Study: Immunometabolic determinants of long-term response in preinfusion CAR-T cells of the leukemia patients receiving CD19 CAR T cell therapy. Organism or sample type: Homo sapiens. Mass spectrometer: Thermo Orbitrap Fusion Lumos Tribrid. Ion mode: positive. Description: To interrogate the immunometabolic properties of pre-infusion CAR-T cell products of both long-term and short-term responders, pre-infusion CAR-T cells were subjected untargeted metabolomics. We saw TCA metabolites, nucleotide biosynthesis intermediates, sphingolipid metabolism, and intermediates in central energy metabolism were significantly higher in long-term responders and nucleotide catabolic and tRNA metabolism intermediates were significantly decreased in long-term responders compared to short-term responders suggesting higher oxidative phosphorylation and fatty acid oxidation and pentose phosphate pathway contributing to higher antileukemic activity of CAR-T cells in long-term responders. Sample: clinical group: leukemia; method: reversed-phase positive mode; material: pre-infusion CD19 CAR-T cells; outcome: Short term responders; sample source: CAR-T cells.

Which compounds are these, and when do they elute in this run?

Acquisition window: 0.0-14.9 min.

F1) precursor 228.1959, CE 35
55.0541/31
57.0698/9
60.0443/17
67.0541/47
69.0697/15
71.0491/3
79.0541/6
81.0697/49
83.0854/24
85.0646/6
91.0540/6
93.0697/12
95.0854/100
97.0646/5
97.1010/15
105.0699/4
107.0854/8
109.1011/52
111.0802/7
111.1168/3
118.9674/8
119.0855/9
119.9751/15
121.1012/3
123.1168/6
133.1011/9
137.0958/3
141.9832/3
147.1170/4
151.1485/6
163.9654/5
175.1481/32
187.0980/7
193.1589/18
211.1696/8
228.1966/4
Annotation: Composition C13H26NO2+; not identified further. (p = 1.00). RT = 10.5 min.
Peaks: 55.0541 = C4H7+; 57.0698 = C4H9+; 60.0443 = C2H6NO+; 67.0541 = C5H7+; 69.0697 = C5H9+; 79.0541 = C6H7+; 81.0697 = C6H9+; 83.0854 = C6H11+; 85.0646 = C5H9O+; 91.0540 = C7H7+; 93.0697 = C7H9+; 95.0854 = C7H11+; 97.0646 = C6H9O+; 97.1010 = C7H13+; 105.0699 = C8H9+; 107.0854 = C8H11+; 109.1011 = C8H13+; 111.0802 = C7H11O+; 119.0855 = C9H11+; 123.1168 = C9H15+; 133.1011 = C10H13+ loss of C3H13NO2; 151.1485 = C11H19+ loss of C2H7NO2; 175.1481 = C13H19+ loss of 2 H2O + NH3; 193.1589 = C13H21O+ loss of H2O + NH3; 211.1696 = C13H23O2+ loss of NH3; 228.1966 = precursor

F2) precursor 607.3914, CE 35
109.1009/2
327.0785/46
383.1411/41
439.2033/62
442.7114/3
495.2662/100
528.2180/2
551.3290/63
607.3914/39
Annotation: Ion C38H56O4P+, likely [M+H]+ of C38H55O4P; structure open. Likely class: Organic phosphoric acids and derivatives. (p = 0.96). RT = 11.1 min.
Peaks: 327.0785 = C18H16O4P+; 383.1411 = C22H24O4P+; 439.2033 = C26H32O4P+; 495.2662 = C30H40O4P+; 551.3290 = C34H48O4P+ loss of C4H8; 607.3914 = precursor
Possible structures for C38H55O4P [M+H]+ (probability): CC(C)(C)c1ccc(OP(=O)(Oc2ccc(C(C)(C)C)cc2C(C)(C)C)Oc2ccc(C(C)(C)C)cc2C(C)(C)C)cc1 (in silico), p=15%; (2-tert-butylphenyl) bis(2,4-ditert-butylphenyl) phosphate, CC(C)(C)c1ccc(OP(=O)(Oc2ccccc2C(C)(C)C)Oc2ccc(C(C)(C)C)cc2C(C)(C)C)c(C(C)(C)C)c1, p=14%; none of these, p=71%

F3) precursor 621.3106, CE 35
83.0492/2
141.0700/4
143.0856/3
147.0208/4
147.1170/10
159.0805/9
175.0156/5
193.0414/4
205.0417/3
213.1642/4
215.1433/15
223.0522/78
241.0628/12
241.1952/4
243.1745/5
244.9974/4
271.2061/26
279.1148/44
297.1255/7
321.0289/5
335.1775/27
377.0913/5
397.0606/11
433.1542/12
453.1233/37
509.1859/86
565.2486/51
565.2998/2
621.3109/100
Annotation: Ion C33H51O7P2+, likely [M+H]+ of C33H50O7P2; structure open. Likely class: Benzene and substituted derivatives. (p = 0.95). RT = 10.8 min.
Peaks: 141.0700 = C11H9+; 147.0208 = C5H8O3P+; 147.1170 = C11H15+; 159.0805 = C11H11O+; 175.0156 = C6H8O4P+; 213.1642 = C16H21+; 215.1433 = C15H19O+; 223.0522 = C11H12O3P+; 241.0628 = C11H14O4P+; 241.1952 = C18H25+; 243.1745 = C17H23O+; 244.9974 = C5H11O7P2+; 271.2061 = C19H27O+; 279.1148 = C15H20O3P+; 297.1255 = C15H22O4P+; 321.0289 = C11H15O7P2+; 335.1775 = C19H28O3P+; 377.0913 = C15H23O7P2+; 397.0606 = C17H19O7P2+; 433.1542 = C19H31O7P2+; 453.1233 = C21H27O7P2+; 509.1859 = C25H35O7P2+; 565.2486 = C29H43O7P2+ loss of C4H8; 621.3109 = precursor
Possible structures for C33H50O7P2 [M+H]+ (probability): CC(C)(C)c1ccc(OP2OCC3(CO2)COP(=O)(Oc2ccc(C(C)(C)C)cc2C(C)(C)C)OC3)c(C(C)(C)C)c1, p=30%; CC(C)(C)c1ccc(OP2(=O)OCC3(CO2)COP(=O)(c2ccc(C(C)(C)C)cc2C(C)(C)C)OC3)c(C(C)(C)C)c1 (in silico), p=4%; none of these, p=66%

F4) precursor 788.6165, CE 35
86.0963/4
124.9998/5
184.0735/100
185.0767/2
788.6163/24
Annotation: [M+H]+ of PC 36:1, C44H86NO8P. (p = 0.96). RT = 11.3 min.
Peaks: 124.9998 = C2H6O4P+; 184.0735 = C5H15NO4P+; 788.6163 = precursor

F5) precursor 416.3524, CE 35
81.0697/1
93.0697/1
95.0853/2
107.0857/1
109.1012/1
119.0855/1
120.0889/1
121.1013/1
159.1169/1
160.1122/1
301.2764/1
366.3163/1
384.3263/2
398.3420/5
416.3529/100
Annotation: Composition C27H46NO2+; not identified further. (p = 1.00). RT = 10.9 min.
Peaks: 81.0697 = C6H9+; 93.0697 = C7H9+; 95.0853 = C7H11+; 107.0857 = C8H11+; 109.1012 = C8H13+; 119.0855 = C9H11+; 121.1013 = C9H13+; 159.1169 = C12H15+; 160.1122 = C11H14N+; 301.2764 = C21H35N+•; 366.3163 = C26H40N+ loss of CH6O2; 384.3263 = C26H42NO+ loss of CH4O; 398.3420 = C27H44NO+ loss of H2O; 416.3529 = precursor
Possible structures for C27H45NO2 [M+H]+ (probability): Hupehenine, CC1CCC2C(C)C3CCC4C(CC5C4CC(O)C4CC(O)CCC45C)C3CN2C1, p=12%; CC1=C2CC3C(CCC4CC(C)CCC43C)C2CCCC2C(CC(C)CN2O)OC1, p=7%; CC1CCC2C(C)C3CCC4C(CC5C4CCC4CC(O)CCC45C)C3C[N+]2([O-])C1 (in silico), p=7%; CC(C)CCCC(C)C1CCC2C3CC(=NO)C4=CC(O)CCC4(C)C3CCC12C, p=6%; COC1CCC2(C)C(CCC3C4CCCC5NCC(C)CC5OCC(C)=C4CC32)C1, p=4%; none of these, p=64%

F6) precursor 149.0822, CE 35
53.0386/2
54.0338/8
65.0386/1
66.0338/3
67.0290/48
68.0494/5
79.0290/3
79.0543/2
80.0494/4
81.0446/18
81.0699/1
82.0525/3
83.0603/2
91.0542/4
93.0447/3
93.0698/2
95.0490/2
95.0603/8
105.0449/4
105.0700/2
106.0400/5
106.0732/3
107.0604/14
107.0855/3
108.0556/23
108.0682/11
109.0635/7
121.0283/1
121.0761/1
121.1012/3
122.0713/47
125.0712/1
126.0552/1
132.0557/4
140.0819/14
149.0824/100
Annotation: Composition C7H9N4+; not identified further. (p = 1.00). RT = 10.6 min.
Peaks: 54.0338 = C3H4N+ loss of C4H5N3; 66.0338 = C4H4N+ loss of C3H5N3; 67.0290 = C3H3N2+ loss of C4H6N2; 68.0494 = C4H6N+ loss of C3H3N3; 79.0290 = C4H3N2+ loss of C3H6N2; 80.0494 = C5H6N+ loss of C2H3N3; 81.0446 = C4H5N2+ loss of C3H4N2; 93.0447 = C5H5N2+ loss of C2H4N2; 95.0603 = C5H7N2+ loss of C2H2N2; 105.0449 = C6H5N2+ loss of CH4N2; 106.0400 = C5H4N3+ loss of C2H5N; 107.0604 = C6H7N2+ loss of CH2N2; 108.0556 = C5H6N3+ loss of C2H3N; 108.0682 = C6H8N2+•; 109.0635 = C5H7N3+•; 122.0713 = C6H8N3+ loss of HCN; 132.0557 = C7H6N3+ loss of NH3; 149.0824 = precursor

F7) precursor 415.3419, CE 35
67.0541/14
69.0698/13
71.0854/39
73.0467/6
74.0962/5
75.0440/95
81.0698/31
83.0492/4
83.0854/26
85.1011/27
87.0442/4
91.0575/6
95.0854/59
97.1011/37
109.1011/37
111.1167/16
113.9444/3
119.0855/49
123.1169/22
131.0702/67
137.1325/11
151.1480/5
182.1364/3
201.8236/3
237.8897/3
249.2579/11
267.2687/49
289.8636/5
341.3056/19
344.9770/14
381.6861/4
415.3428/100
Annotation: Ion C24H47O5+, likely [M+H]+ of C24H46O5; structure open. (p = 0.80). RT = 10.6 min.
Peaks: 67.0541 = C5H7+; 69.0698 = C5H9+; 71.0854 = C5H11+; 75.0440 = C3H7O2+; 81.0698 = C6H9+; 83.0854 = C6H11+; 85.1011 = C6H13+; 87.0442 = C4H7O2+; 95.0854 = C7H11+; 97.1011 = C7H13+; 109.1011 = C8H13+; 111.1167 = C8H15+; 119.0855 = C9H11+; 123.1169 = C9H15+; 131.0702 = C6H11O3+; 137.1325 = C10H17+; 151.1480 = C11H19+; 249.2579 = C18H33+; 267.2687 = C18H35O+; 341.3056 = C21H41O3+ loss of C3H6O2; 415.3428 = precursor

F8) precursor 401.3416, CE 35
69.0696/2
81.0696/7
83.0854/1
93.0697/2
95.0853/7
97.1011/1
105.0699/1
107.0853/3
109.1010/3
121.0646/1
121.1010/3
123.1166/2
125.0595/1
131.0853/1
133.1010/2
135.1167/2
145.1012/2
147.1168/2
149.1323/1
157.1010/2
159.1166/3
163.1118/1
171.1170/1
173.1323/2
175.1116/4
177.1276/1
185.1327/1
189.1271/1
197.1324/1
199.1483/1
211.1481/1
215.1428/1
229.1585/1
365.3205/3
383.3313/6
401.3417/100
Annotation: Putatively 7-Oxocholesterol (C27H44O2, [M+H]+): CC(C)CCCC(C)C1CCC2C3C(=O)C=C4CC(O)CCC4(C)C3CCC12C The spectrum does not separate it from Calcidiol (C=C1CCC(O)CC1=CC=C1CCCC2(C)C1CCC2C(C)CCCC(C)(C)O). RT = 11.5 min.
Peaks: 69.0696 = C5H9+; 81.0696 = C6H9+; 83.0854 = C6H11+; 93.0697 = C7H9+; 95.0853 = C7H11+; 105.0699 = C8H9+; 107.0853 = C8H11+; 109.1010 = C8H13+; 121.1010 = C9H13+; 123.1166 = C9H15+; 131.0853 = C10H11+; 133.1010 = C10H13+; 135.1167 = C10H15+; 145.1012 = C11H13+; 147.1168 = C11H15+; 149.1323 = C11H17+; 157.1010 = C12H13+; 159.1166 = C12H15+; 163.1118 = C11H15O+; 171.1170 = C13H15+; 173.1323 = C13H17+; 175.1116 = C12H15O+; 177.1276 = C12H17O+; 185.1327 = C14H17+; 189.1271 = C13H17O+; 197.1324 = C15H17+; 199.1483 = C15H19+; 211.1481 = C16H19+; 215.1428 = C15H19O+; 229.1585 = C16H21O+; 365.3205 = C27H41+ loss of 2 H2O; 383.3313 = C27H43O+ loss of H2O; 401.3417 = precursor

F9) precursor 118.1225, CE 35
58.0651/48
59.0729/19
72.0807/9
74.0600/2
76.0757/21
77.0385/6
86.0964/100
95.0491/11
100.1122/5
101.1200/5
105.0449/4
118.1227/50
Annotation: Composition C6H16NO+; not identified further. (p = 1.00). RT = 10.7 min.
Peaks: 58.0651 = C3H8N+ loss of C3H8O; 72.0807 = C4H10N+ loss of C2H6O; 76.0757 = C3H10NO+ loss of C3H6; 86.0964 = C5H12N+ loss of CH4O; 100.1122 = C6H14N+ loss of H2O; 118.1227 = precursor

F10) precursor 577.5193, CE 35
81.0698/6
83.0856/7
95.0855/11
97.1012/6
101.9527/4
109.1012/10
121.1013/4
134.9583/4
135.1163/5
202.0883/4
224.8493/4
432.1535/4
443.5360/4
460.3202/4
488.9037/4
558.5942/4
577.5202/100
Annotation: Composition C37H69O4+; not identified further. (p = 0.96). RT = 10.7 min.
Peaks: 81.0698 = C6H9+; 83.0856 = C6H11+; 95.0855 = C7H11+; 97.1012 = C7H13+; 109.1012 = C8H13+; 121.1013 = C9H13+; 135.1163 = C10H15+; 577.5202 = precursor

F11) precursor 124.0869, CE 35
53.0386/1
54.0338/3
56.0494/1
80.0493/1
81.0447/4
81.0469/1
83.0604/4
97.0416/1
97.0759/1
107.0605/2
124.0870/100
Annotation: Composition C6H10N3+; not identified further. (p = 1.00). RT = 11.3 min.
Peaks: 53.0386 = C4H5+ loss of C2H5N3; 54.0338 = C3H4N+ loss of C3H6N2; 56.0494 = C3H6N+ loss of C3H4N2; 80.0493 = C5H6N+ loss of CH4N2; 81.0447 = C4H5N2+ loss of C2H5N; 83.0604 = C4H7N2+ loss of C2H3N; 97.0759 = C5H9N2+ loss of HCN; 107.0605 = C6H7N2+ loss of NH3; 124.0870 = precursor

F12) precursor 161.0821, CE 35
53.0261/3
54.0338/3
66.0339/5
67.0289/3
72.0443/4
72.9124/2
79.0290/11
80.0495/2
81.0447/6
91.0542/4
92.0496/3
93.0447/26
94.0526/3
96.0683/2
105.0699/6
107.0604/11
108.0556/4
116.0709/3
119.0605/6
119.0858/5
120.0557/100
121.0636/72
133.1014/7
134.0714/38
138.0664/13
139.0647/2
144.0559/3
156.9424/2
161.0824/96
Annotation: Composition C8H9N4+; not identified further. (p = 1.00). RT = 10.6 min.
Peaks: 66.0339 = C4H4N+ loss of C4H5N3; 79.0290 = C4H3N2+ loss of C4H6N2; 81.0447 = C4H5N2+ loss of C4H4N2; 93.0447 = C5H5N2+ loss of C3H4N2; 107.0604 = C6H7N2+ loss of C2H2N2; 119.0605 = C7H7N2+ loss of CH2N2; 120.0557 = C6H6N3+ loss of C2H3N; 121.0636 = C6H7N3+•; 134.0714 = C7H8N3+ loss of HCN; 161.0824 = precursor

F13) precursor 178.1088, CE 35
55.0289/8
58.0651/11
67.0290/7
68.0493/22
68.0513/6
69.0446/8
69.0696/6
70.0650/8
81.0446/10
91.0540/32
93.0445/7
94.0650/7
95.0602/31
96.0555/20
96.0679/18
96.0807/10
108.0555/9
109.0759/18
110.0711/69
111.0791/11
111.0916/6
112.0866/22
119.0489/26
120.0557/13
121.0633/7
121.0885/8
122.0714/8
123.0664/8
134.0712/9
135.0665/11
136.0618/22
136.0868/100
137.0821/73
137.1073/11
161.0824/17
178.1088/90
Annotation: Composition C8H12N5+; not identified further. (p = 1.00). RT = 11.4 min.
Peaks: 55.0289 = C2H3N2+; 58.0651 = C3H8N+; 67.0290 = C3H3N2+; 68.0493 = C4H6N+; 69.0446 = C3H5N2+; 69.0696 = C5H9+; 70.0650 = C4H8N+; 81.0446 = C4H5N2+ loss of C4H7N3; 93.0445 = C5H5N2+ loss of C3H7N3; 94.0650 = C6H8N+ loss of C2H4N4; 95.0602 = C5H7N2+ loss of C3H5N3; 96.0555 = C4H6N3+ loss of C4H6N2; 96.0807 = C6H10N+ loss of C2H2N4; 108.0555 = C5H6N3+ loss of C3H6N2; 109.0759 = C6H9N2+ loss of C2H3N3; 110.0711 = C5H8N3+ loss of C3H4N2; 111.0916 = C6H11N2+ loss of C2HN3; 112.0866 = C5H10N3+ loss of C3H2N2; 120.0557 = C6H6N3+ loss of C2H6N2; 122.0714 = C6H8N3+ loss of C2H4N2; 123.0664 = C5H7N4+ loss of C3H5N; 134.0712 = C7H8N3+ loss of CH4N2; 135.0665 = C6H7N4+ loss of C2H5N; 136.0618 = C5H6N5+ loss of C3H6; 136.0868 = C7H10N3+ loss of CH2N2; 137.0821 = C6H9N4+ loss of C2H3N; 161.0824 = C8H9N4+ loss of NH3; 178.1088 = precursor

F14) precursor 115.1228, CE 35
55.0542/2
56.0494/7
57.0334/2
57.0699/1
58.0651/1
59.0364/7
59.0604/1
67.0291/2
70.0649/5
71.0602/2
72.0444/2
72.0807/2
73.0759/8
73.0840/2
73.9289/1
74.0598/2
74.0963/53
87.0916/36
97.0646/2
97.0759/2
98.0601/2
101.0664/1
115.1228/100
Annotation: Composition C6H15N2+; not identified further. (p = 1.00). RT = 10.7 min.
Peaks: 55.0542 = C4H7+ loss of C2H8N2; 56.0494 = C3H6N+ loss of C3H9N; 70.0649 = C4H8N+ loss of C2H7N; 72.0807 = C4H10N+ loss of C2H5N; 73.0759 = C3H9N2+ loss of C3H6; 74.0963 = C4H12N+ loss of C2H3N; 87.0916 = C4H11N2+ loss of C2H4; 115.1228 = precursor

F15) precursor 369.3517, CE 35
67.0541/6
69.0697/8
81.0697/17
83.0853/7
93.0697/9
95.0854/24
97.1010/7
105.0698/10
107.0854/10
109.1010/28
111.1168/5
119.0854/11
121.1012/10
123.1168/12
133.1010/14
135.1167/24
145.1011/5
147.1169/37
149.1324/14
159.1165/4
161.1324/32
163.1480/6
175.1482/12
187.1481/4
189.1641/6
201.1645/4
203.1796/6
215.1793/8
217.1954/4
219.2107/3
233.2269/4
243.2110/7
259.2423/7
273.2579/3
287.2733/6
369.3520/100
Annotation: Composition C27H45+; not identified further. (p = 1.00). RT = 11.1 min.
Peaks: 67.0541 = C5H7+; 69.0697 = C5H9+; 81.0697 = C6H9+; 83.0853 = C6H11+; 93.0697 = C7H9+; 95.0854 = C7H11+; 97.1010 = C7H13+; 105.0698 = C8H9+; 107.0854 = C8H11+; 109.1010 = C8H13+; 111.1168 = C8H15+; 119.0854 = C9H11+; 121.1012 = C9H13+; 123.1168 = C9H15+; 133.1010 = C10H13+; 135.1167 = C10H15+; 145.1011 = C11H13+; 147.1169 = C11H15+; 149.1324 = C11H17+; 159.1165 = C12H15+; 161.1324 = C12H17+; 163.1480 = C12H19+; 175.1482 = C13H19+; 187.1481 = C14H19+; 189.1641 = C14H21+; 201.1645 = C15H21+; 203.1796 = C15H23+; 215.1793 = C16H23+; 217.1954 = C16H25+; 219.2107 = C16H27+; 233.2269 = C17H29+; 243.2110 = C18H27+; 259.2423 = C19H31+; 273.2579 = C20H33+ loss of C7H12; 287.2733 = C21H35+ loss of C6H10; 369.3520 = precursor
